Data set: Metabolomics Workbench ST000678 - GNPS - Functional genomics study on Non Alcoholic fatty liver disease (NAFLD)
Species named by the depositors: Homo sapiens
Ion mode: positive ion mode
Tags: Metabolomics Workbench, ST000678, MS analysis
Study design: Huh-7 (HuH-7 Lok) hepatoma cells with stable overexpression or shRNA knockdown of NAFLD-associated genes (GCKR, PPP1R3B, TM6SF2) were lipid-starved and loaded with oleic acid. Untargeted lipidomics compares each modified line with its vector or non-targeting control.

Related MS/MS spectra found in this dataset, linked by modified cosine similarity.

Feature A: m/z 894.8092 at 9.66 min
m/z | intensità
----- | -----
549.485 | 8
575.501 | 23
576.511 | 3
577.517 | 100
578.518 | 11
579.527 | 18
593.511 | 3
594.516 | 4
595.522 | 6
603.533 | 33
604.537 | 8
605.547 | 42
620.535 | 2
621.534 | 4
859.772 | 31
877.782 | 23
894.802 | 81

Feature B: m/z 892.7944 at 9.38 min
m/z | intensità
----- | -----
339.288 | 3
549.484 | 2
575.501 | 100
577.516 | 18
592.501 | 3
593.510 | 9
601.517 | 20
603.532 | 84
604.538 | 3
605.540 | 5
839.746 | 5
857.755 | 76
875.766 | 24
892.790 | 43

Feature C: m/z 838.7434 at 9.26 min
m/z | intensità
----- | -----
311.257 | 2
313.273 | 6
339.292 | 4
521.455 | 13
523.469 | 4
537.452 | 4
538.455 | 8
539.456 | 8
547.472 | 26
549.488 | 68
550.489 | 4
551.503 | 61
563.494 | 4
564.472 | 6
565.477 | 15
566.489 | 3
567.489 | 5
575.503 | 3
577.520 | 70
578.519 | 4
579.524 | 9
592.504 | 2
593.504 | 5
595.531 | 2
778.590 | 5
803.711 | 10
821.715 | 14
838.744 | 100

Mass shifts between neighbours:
A vs B: delta m/z 2.015, +H2
A vs C: delta m/z 56.066, +C4H8

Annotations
B: C55H106NO7+; most likely C55H102O7 as [M+NH4]+. No structure assigned. Class: Glycerolipids. (p = 0.98)
A: C55H104O7, [M+NH4]+: TG 52:1;O or an isomer (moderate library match). Only the total of carbons and double bonds is known.
C: A -C4H8, so C51H96O7 as [M+NH4]+; structure inferred from the neighbour only. Reads as C4H8 fewer (shorter chain).
